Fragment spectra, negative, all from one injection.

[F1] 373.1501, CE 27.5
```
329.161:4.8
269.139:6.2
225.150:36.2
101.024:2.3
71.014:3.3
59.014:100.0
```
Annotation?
Ion formula C17H25O9-; adduct and structure open.
Peak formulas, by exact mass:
  m/z 329.161 C16H25O7- (loss of CO2)
  m/z 269.139 C14H21O5-
  m/z 225.150 C13H21O3-
  m/z 59.014 C2H3O2-

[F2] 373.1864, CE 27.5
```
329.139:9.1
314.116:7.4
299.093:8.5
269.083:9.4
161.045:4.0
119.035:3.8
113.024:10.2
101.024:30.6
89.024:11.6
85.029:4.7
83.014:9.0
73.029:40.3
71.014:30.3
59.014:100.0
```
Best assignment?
[M-H]- of C18H30O8. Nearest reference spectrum 2-[2-[(Z)-pent-2-enyl]-3-[3,4,5-trihydroxy-6-(hydroxymethyl)oxan-2-yl]oxycyclopentyl]acetic acid, CCC=CCC1C(CC(=O)O)CCC1OC1OC(CO)C(O)C(O)C1O; the fit is partial, so an isomer is as likely. Belongs to Lipids and lipid-like molecules / Fatty Acyls.
Peak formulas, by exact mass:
  m/z 119.035 C4H7O4-
  m/z 113.024 C5H5O3-
  m/z 101.024 C4H5O3-
  m/z 89.024 C3H5O3-
  m/z 85.029 C4H5O2-
  m/z 83.014 C4H3O2-
  m/z 73.029 C3H5O2-
  m/z 71.014 C3H3O2-
  m/z 59.014 C2H3O2-

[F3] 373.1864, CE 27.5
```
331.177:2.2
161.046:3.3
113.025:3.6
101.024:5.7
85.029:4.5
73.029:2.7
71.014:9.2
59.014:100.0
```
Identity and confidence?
Likely formula C18H30O8 ([M-H]-, ion C18H29O8-).
Peak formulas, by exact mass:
  m/z 101.024 C4H5O3-
  m/z 85.029 C4H5O2-
  m/z 71.014 C3H3O2-
  m/z 59.014 C2H3O2-

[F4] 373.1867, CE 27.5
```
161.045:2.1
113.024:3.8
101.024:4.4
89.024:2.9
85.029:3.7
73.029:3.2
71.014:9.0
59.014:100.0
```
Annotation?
Likely formula C18H30O8 ([M-H]-, ion C18H29O8-).
Peak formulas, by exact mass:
  m/z 101.024 C4H5O3-
  m/z 71.014 C3H3O2-
  m/z 59.014 C2H3O2-

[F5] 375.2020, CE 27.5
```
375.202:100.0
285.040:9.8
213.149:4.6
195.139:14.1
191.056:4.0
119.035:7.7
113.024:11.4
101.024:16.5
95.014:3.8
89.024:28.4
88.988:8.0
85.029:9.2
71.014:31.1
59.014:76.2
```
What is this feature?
Likely formula C18H32O8 ([M-H]-, ion C18H31O8-).
Peak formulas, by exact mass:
  m/z 375.202 C18H31O8- (precursor)
  m/z 213.149 C12H21O3-
  m/z 195.139 C12H19O2-
  m/z 191.056 C7H11O6-
  m/z 119.035 C4H7O4-
  m/z 113.024 C5H5O3-
  m/z 101.024 C4H5O3-
  m/z 95.014 C5H3O2-
  m/z 89.024 C3H5O3-
  m/z 88.988 C2HO4-
  m/z 85.029 C4H5O2-
  m/z 71.014 C3H3O2-
  m/z 59.014 C2H3O2-
Candidates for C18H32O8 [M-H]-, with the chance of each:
  O=C(O)CCCCCCCC=CCCOC1OC(CO)C(O)C(O)C1O (0.25)
  other (0.75)

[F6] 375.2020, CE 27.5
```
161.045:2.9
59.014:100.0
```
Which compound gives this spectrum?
Ion formula C18H31O8-; adduct and structure open.
Peak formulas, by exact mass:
  m/z 59.014 C2H3O2-

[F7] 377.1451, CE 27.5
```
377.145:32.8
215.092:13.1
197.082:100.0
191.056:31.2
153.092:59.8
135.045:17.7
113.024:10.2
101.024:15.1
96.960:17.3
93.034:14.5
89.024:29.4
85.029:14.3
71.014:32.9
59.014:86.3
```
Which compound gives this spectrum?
Likely formula C16H26O10 ([M-H]-, ion C16H25O10-).
Peak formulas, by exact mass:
  m/z 377.145 C16H25O10- (precursor)
  m/z 215.092 C10H15O5-
  m/z 197.082 C10H13O4-
  m/z 191.056 C7H11O6-
  m/z 153.092 C9H13O2-
  m/z 135.045 C8H7O2-
  m/z 113.024 C5H5O3-
  m/z 101.024 C4H5O3-
  m/z 93.034 C6H5O-
  m/z 89.024 C3H5O3-
  m/z 85.029 C4H5O2-
  m/z 71.014 C3H3O2-
  m/z 59.014 C2H3O2-

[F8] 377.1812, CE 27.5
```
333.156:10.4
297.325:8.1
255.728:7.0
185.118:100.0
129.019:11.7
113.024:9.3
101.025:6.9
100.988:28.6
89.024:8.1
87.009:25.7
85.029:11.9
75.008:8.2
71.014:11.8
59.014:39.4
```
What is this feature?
Best ion formula, uncertain: C17H29O9-.
Peak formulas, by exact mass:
  m/z 333.156 C15H25O8- (loss of C2H4O)
  m/z 185.118 C10H17O3-
  m/z 129.019 C5H5O4-
  m/z 113.024 C5H5O3-
  m/z 101.025 C4H5O3-
  m/z 100.988 C3HO4-
  m/z 89.024 C3H5O3-
  m/z 87.009 C3H3O3-
  m/z 85.029 C4H5O2-
  m/z 75.008 C2H3O3-
  m/z 71.014 C3H3O2-
  m/z 59.014 C2H3O2-

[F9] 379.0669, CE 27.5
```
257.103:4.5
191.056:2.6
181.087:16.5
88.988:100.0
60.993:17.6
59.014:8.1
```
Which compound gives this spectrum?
Formula only (level 4): C17H16O10, [M-H]-.
Peak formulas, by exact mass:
  m/z 88.988 C2HO4-
  m/z 60.993 CHO3-
  m/z 59.014 C2H3O2-

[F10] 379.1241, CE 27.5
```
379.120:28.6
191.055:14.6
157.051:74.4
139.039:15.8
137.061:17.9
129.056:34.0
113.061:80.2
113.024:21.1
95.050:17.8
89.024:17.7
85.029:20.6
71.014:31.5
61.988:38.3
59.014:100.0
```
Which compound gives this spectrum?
Ion formula C15H23O11-; adduct and structure open.
Peak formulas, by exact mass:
  m/z 379.120 C15H23O11- (precursor)
  m/z 191.055 C7H11O6-
  m/z 157.051 C7H9O4-
  m/z 139.039 C7H7O3-
  m/z 137.061 C8H9O2-
  m/z 129.056 C6H9O3-
  m/z 113.061 C6H9O2-
  m/z 113.024 C5H5O3-
  m/z 95.050 C6H7O-
  m/z 89.024 C3H5O3-
  m/z 85.029 C4H5O2-
  m/z 71.014 C3H3O2-
  m/z 59.014 C2H3O2-

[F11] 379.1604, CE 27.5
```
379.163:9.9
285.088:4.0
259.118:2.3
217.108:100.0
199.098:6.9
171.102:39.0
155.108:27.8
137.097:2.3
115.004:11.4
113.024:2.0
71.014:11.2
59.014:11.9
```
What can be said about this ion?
Ion formula C16H27O10-; adduct and structure open. Likely class: Fatty Acyls.
Peak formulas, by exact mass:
  m/z 379.163 C16H27O10- (precursor)
  m/z 217.108 C10H17O5-
  m/z 199.098 C10H15O4-
  m/z 171.102 C9H15O3-
  m/z 155.108 C9H15O2-
  m/z 115.004 C4H3O4-
  m/z 71.014 C3H3O2-
  m/z 59.014 C2H3O2-

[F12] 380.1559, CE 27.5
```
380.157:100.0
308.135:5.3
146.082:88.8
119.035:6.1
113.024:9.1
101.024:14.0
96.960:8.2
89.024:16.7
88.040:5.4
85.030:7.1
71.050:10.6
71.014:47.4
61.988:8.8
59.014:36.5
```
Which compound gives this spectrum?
Ion formula C15H26NO10-; adduct and structure open. Likely class: Fatty Acyls.
Peak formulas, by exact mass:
  m/z 380.157 C15H26NO10- (precursor)
  m/z 308.135 C12H22NO8- (loss of C3H4O2)
  m/z 146.082 C6H12NO3-
  m/z 119.035 C4H7O4-
  m/z 113.024 C5H5O3-
  m/z 101.024 C4H5O3-
  m/z 89.024 C3H5O3-
  m/z 88.040 C3H6NO2-
  m/z 85.030 C4H5O2-
  m/z 71.050 C4H7O-
  m/z 71.014 C3H3O2-
  m/z 59.014 C2H3O2-

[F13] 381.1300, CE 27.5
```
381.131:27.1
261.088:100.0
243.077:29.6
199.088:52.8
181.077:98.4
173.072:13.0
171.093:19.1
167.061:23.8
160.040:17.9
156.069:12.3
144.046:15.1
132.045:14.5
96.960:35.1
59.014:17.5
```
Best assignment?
Likely formula C17H22N2O8 ([M-H]-, ion C17H21N2O8-).
Peak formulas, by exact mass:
  m/z 381.131 C17H21N2O8- (precursor)
  m/z 261.088 C13H13N2O4-
  m/z 243.077 C13H11N2O3-
  m/z 199.088 C12H11N2O-
  m/z 181.077 C12H9N2-
  m/z 173.072 C10H9N2O-
  m/z 171.093 C11H11N2-
  m/z 167.061 C11H7N2-
  m/z 160.040 C9H6NO2-
  m/z 156.069 C10H8N2-•
  m/z 144.046 C9H6NO-
  m/z 132.045 C8H6NO-
  m/z 59.014 C2H3O2-
Candidates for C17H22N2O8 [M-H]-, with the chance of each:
  NC(Cc1c(C2(O)OC(CO)C(O)C(O)C2O)[nH]c2ccccc12)C(=O)O (0.15)
  other (0.85)

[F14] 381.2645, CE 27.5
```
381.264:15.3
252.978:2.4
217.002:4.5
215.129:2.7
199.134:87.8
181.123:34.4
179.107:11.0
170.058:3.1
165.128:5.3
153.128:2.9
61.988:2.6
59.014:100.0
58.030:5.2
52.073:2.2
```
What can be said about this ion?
Ion formula C22H37O5-; adduct and structure open.
Peak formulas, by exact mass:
  m/z 381.264 C22H37O5- (precursor)
  m/z 199.134 C11H19O3-
  m/z 181.123 C11H17O2-
  m/z 179.107 C11H15O2-
  m/z 165.128 C11H17O-
  m/z 59.014 C2H3O2-

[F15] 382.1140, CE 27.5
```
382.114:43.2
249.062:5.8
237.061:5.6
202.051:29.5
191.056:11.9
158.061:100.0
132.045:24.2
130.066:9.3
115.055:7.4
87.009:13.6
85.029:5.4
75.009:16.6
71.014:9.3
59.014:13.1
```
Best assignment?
Likely formula C17H21NO9 ([M-H]-, ion C17H20NO9-).
Peak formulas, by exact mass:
  m/z 382.114 C17H20NO9- (precursor)
  m/z 249.062 C9H13O8-
  m/z 237.061 C8H13O8-
  m/z 202.051 C11H8NO3-
  m/z 191.056 C7H11O6-
  m/z 158.061 C10H8NO-
  m/z 132.045 C8H6NO-
  m/z 130.066 C9H8N-
  m/z 115.055 C9H7-
  m/z 87.009 C3H3O3-
  m/z 85.029 C4H5O2-
  m/z 75.009 C2H3O3-
  m/z 71.014 C3H3O2-
  m/z 59.014 C2H3O2-
Candidates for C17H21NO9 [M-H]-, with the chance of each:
  O=C(O)C(Cc1c[nH]c2ccc(O)cc12)OC1OC(CO)C(O)C(O)C1O (in silico) (0.09)
  O=C(O)C(CC1C(=O)Nc2ccccc21)OC1OC(CO)C(O)C(O)C1O (in silico) (0.03)
  other (0.88)

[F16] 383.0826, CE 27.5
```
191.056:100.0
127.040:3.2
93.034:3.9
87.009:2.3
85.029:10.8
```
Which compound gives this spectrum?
Best ion formula, uncertain: C13H19O13-.
Peak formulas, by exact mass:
  m/z 191.056 C7H11O6-
  m/z 85.029 C4H5O2-

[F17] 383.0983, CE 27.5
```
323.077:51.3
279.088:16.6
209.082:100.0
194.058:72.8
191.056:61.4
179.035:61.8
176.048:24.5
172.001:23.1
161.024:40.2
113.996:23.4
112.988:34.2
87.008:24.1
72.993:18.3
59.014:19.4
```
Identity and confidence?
Ion formula C17H19O10-; adduct and structure open.
Peak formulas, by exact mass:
  m/z 323.077 C15H15O8- (loss of C2H4O2)
  m/z 279.088 C14H15O6-
  m/z 209.082 C11H13O4-
  m/z 194.058 C10H10O4-•
  m/z 191.056 C7H11O6-
  m/z 179.035 C9H7O4-
  m/z 176.048 C10H8O3-•
  m/z 172.001 C6H4O6-•
  m/z 161.024 C9H5O3-
  m/z 113.996 C4H2O4-•
  m/z 112.988 C4HO4-
  m/z 87.008 C3H3O3-
  m/z 72.993 C2HO3-
  m/z 59.014 C2H3O2-

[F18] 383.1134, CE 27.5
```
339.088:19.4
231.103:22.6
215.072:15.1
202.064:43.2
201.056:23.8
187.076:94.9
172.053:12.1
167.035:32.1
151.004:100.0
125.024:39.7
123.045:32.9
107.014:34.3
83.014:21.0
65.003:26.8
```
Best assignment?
Likely formula C21H20O7 ([M-H]-, ion C21H19O7-).
Peak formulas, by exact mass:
  m/z 339.088 C19H15O6- (loss of C2H4O)
  m/z 231.103 C14H15O3-
  m/z 215.072 C13H11O3-
  m/z 202.064 C12H10O3-•
  m/z 201.056 C12H9O3-
  m/z 187.076 C12H11O2-
  m/z 172.053 C11H8O2-•
  m/z 167.035 C8H7O4-
  m/z 125.024 C6H5O3-
  m/z 123.045 C7H7O2-
  m/z 83.014 C4H3O2-
  m/z 65.003 C4HO-

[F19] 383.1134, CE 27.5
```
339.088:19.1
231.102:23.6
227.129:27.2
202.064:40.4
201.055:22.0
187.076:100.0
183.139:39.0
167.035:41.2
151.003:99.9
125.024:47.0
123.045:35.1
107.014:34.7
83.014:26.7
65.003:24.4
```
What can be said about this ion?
Likely formula C21H20O7 ([M-H]-, ion C21H19O7-).
Peak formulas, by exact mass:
  m/z 339.088 C19H15O6- (loss of C2H4O)
  m/z 231.102 C14H15O3-
  m/z 202.064 C12H10O3-•
  m/z 201.055 C12H9O3-
  m/z 187.076 C12H11O2-
  m/z 167.035 C8H7O4-
  m/z 125.024 C6H5O3-
  m/z 123.045 C7H7O2-
  m/z 83.014 C4H3O2-
  m/z 65.003 C4HO-

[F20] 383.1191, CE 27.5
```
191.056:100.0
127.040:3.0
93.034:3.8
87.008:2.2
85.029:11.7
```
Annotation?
Ion formula C14H23O12-; adduct and structure open. Likely class: Organooxygen compounds.
Peak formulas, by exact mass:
  m/z 191.056 C7H11O6-
  m/z 85.029 C4H5O2-

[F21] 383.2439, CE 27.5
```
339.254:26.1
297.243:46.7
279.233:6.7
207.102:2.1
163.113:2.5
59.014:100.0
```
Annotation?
Likely formula C21H36O6 ([M-H]-, ion C21H35O6-).
Peak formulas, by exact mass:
  m/z 339.254 C20H35O4- (loss of CO2)
  m/z 297.243 C18H33O3- (loss of C3H2O3)
  m/z 279.233 C18H31O2-
  m/z 59.014 C2H3O2-

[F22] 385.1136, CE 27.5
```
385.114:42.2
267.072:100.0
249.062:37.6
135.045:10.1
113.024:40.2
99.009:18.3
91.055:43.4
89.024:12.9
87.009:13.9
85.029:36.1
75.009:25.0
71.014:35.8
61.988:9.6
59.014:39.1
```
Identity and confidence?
Likely formula C17H22O10 ([M-H]-, ion C17H21O10-). Likely class: Organooxygen compounds.
Peak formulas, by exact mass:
  m/z 385.114 C17H21O10- (precursor)
  m/z 267.072 C9H15O9-
  m/z 249.062 C9H13O8-
  m/z 135.045 C8H7O2-
  m/z 113.024 C5H5O3-
  m/z 99.009 C4H3O3-
  m/z 91.055 C7H7-
  m/z 89.024 C3H5O3-
  m/z 87.009 C3H3O3-
  m/z 85.029 C4H5O2-
  m/z 75.009 C2H3O3-
  m/z 71.014 C3H3O2-
  m/z 59.014 C2H3O2-
Candidates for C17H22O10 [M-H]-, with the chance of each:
  O=C(Cc1ccccc1)OCC(O)COC1OC(C(=O)O)C(O)C(O)C1O (in silico) (0.12)
  O=C(Cc1ccccc1)OCC(CO)OC1OC(C(=O)O)C(O)C(O)C1O (in silico) (0.03)
  other (0.85)

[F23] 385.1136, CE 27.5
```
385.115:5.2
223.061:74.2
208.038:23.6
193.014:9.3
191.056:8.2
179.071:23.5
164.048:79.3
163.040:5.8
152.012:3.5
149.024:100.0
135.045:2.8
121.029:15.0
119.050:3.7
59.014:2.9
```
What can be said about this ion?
Likely formula C17H22O10 ([M-H]-, ion C17H21O10-).
Peak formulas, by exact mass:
  m/z 385.115 C17H21O10- (precursor)
  m/z 223.061 C11H11O5-
  m/z 208.038 C10H8O5-•
  m/z 193.014 C9H5O5-
  m/z 191.056 C7H11O6-
  m/z 179.071 C10H11O3-
  m/z 164.048 C9H8O3-•
  m/z 163.040 C9H7O3-
  m/z 149.024 C8H5O3-
  m/z 121.029 C7H5O2-
Candidates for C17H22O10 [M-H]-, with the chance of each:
  Sinapic acid O-glucoside, COc1cc(C=CC(=O)O)cc(OC)c1OC1OC(CO)C(O)C(O)C1O (0.49)
  Sinapoylhexoside, COc1cc(C=CC(=O)OC2OC(CO)C(O)C(O)C2O)cc(OC)c1O (0.16)
  other (0.35)

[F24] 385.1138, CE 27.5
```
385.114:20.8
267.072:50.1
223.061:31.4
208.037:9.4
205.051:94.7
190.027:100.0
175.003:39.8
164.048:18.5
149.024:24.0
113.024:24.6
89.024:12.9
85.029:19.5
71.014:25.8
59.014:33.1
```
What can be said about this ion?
Tentative: Sinapoylhexoside (C17H22O10, [M-H]-), COc1cc(C=CC(=O)OC2OC(CO)C(O)C(O)C2O)cc(OC)c1O, or a close isomer. Class: Phenylpropanoids and polyketides / Cinnamic acids and derivatives.
Peak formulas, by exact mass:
  m/z 385.114 C17H21O10- (precursor)
  m/z 223.061 C11H11O5-
  m/z 205.051 C11H9O4-
  m/z 190.027 C10H6O4-•
  m/z 164.048 C9H8O3-•
  m/z 149.024 C8H5O3-
  m/z 71.014 C3H3O2-

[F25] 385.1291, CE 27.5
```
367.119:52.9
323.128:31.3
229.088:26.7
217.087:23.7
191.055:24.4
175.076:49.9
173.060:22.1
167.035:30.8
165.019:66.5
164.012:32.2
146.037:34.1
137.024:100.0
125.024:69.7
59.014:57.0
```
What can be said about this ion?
Likely formula C21H22O7 ([M-H]-, ion C21H21O7-).
Peak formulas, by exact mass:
  m/z 367.119 C21H19O6- (loss of H2O)
  m/z 323.128 C20H19O4- (loss of CH2O3)
  m/z 229.088 C14H13O3-
  m/z 217.087 C13H13O3-
  m/z 191.055 C7H11O6-
  m/z 175.076 C11H11O2-
  m/z 173.060 C11H9O2-
  m/z 167.035 C8H7O4-
  m/z 165.019 C8H5O4-
  m/z 146.037 C9H6O2-•
  m/z 137.024 C7H5O3-
  m/z 125.024 C6H5O3-
  m/z 59.014 C2H3O2-

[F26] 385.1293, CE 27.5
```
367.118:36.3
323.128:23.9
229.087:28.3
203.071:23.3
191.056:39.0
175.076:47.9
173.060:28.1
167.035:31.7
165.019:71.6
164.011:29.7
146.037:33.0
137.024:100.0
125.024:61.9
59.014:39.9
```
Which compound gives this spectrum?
Likely formula C21H22O7 ([M-H]-, ion C21H21O7-).
Peak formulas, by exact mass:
  m/z 367.118 C21H19O6- (loss of H2O)
  m/z 323.128 C20H19O4- (loss of CH2O3)
  m/z 229.087 C14H13O3-
  m/z 203.071 C12H11O3-
  m/z 191.056 C7H11O6-
  m/z 175.076 C11H11O2-
  m/z 173.060 C11H9O2-
  m/z 167.035 C8H7O4-
  m/z 165.019 C8H5O4-
  m/z 146.037 C9H6O2-•
  m/z 137.024 C7H5O3-
  m/z 125.024 C6H5O3-
  m/z 59.014 C2H3O2-

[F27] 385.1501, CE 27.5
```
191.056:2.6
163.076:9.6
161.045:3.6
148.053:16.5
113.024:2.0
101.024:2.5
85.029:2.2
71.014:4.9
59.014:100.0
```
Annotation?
Ion formula C18H25O9-; adduct and structure open.
Peak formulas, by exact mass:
  m/z 163.076 C10H11O2-
  m/z 148.053 C9H8O2-•
  m/z 71.014 C3H3O2-
  m/z 59.014 C2H3O2-
Candidates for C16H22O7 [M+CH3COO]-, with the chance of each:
  Eugenyl glucoside, C=CCc1ccc(OC2OC(CO)C(O)C(O)C2O)c(OC)c1 (0.18)
  other (0.82)

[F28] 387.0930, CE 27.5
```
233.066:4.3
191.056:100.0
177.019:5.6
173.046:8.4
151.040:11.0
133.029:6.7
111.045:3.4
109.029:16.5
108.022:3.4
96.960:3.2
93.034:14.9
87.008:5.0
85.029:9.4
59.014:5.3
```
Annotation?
Likely formula C16H20O11 ([M-H]-, ion C16H19O11-).
Peak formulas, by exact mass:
  m/z 233.066 C9H13O7-
  m/z 191.056 C7H11O6-
  m/z 177.019 C9H5O4-
  m/z 173.046 C7H9O5-
  m/z 151.040 C8H7O3-
  m/z 133.029 C8H5O2-
  m/z 109.029 C6H5O2-
  m/z 93.034 C6H5O-
  m/z 87.008 C3H3O3-
  m/z 85.029 C4H5O2-
  m/z 59.014 C2H3O2-

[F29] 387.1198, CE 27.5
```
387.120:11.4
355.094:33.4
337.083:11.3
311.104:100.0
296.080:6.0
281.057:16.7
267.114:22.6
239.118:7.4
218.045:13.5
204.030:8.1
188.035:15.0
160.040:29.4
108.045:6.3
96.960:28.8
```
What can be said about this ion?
Likely formula C19H20N2O7 ([M-H]-, ion C19H19N2O7-).
Peak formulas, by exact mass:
  m/z 387.120 C19H19N2O7- (precursor)
  m/z 355.094 C18H15N2O6- (loss of CH4O)
  m/z 337.083 C18H13N2O5- (loss of CH6O2)
  m/z 311.104 C17H15N2O4- (loss of C2H4O3)
  m/z 281.057 C15H9N2O4-
  m/z 267.114 C16H15N2O2-
  m/z 239.118 C15H15N2O-
  m/z 218.045 C11H8NO4-
  m/z 204.030 C10H6NO4-
  m/z 188.035 C10H6NO3-
  m/z 160.040 C9H6NO2-
  m/z 108.045 C6H6NO-

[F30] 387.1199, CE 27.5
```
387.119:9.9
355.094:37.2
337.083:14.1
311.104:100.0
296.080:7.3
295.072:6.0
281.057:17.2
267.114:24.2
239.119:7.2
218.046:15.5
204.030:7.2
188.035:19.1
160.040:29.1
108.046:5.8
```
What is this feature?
Likely formula C19H20N2O7 ([M-H]-, ion C19H19N2O7-).
Peak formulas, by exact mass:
  m/z 387.119 C19H19N2O7- (precursor)
  m/z 355.094 C18H15N2O6- (loss of CH4O)
  m/z 337.083 C18H13N2O5- (loss of CH6O2)
  m/z 311.104 C17H15N2O4- (loss of C2H4O3)
  m/z 295.072 C16H11N2O4- (loss of C3H8O3)
  m/z 281.057 C15H9N2O4-
  m/z 267.114 C16H15N2O2-
  m/z 239.119 C15H15N2O-
  m/z 218.046 C11H8NO4-
  m/z 204.030 C10H6NO4-
  m/z 188.035 C10H6NO3-
  m/z 160.040 C9H6NO2-
  m/z 108.046 C6H6NO-

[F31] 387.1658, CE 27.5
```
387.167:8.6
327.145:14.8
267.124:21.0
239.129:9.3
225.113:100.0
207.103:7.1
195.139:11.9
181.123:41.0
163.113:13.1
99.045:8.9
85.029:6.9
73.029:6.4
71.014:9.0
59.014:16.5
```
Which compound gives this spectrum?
Ion formula C18H27O9-; adduct and structure open.
Peak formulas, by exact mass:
  m/z 387.167 C18H27O9- (precursor)
  m/z 327.145 C16H23O7- (loss of C2H4O2)
  m/z 267.124 C14H19O5-
  m/z 239.129 C13H19O4-
  m/z 225.113 C12H17O4-
  m/z 207.103 C12H15O3-
  m/z 195.139 C12H19O2-
  m/z 181.123 C11H17O2-
  m/z 163.113 C11H15O-
  m/z 99.045 C5H7O2-
  m/z 85.029 C4H5O2-
  m/z 73.029 C3H5O2-
  m/z 71.014 C3H3O2-
  m/z 59.014 C2H3O2-

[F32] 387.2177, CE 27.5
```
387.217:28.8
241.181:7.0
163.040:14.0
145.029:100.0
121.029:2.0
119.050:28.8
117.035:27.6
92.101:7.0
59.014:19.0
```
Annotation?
Likely formula C23H32O5 ([M-H]-, ion C23H31O5-).
Peak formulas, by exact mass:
  m/z 387.217 C23H31O5- (precursor)
  m/z 241.181 C14H25O3-
  m/z 163.040 C9H7O3-
  m/z 145.029 C9H5O2-
  m/z 119.050 C8H7O-
  m/z 117.035 C8H5O-
  m/z 59.014 C2H3O2-

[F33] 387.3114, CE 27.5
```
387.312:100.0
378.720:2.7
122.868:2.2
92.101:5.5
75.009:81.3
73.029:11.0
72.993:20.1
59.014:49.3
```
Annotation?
Likely formula C22H44O5 ([M-H]-, ion C22H43O5-).
Peak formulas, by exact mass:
  m/z 387.312 C22H43O5- (precursor)
  m/z 75.009 C2H3O3-
  m/z 73.029 C3H5O2-
  m/z 72.993 C2HO3-
  m/z 59.014 C2H3O2-
Candidates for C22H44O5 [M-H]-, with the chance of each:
  2-[2-(2-hexadecoxyethoxy)ethoxy]acetic acid, CCCCCCCCCCCCCCCCOCCOCCOCC(=O)O (0.08)
  CCCCCCCCCCCCCCCCCC(O)CC(O)C(O)C(=O)O (in silico) (0.05)
  other (0.87)

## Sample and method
Study organism: Nerium oleander
MS platform: Q Exactive
Title: Reference metabolome of Nerium oleander, several tissues, redundant spectra removed
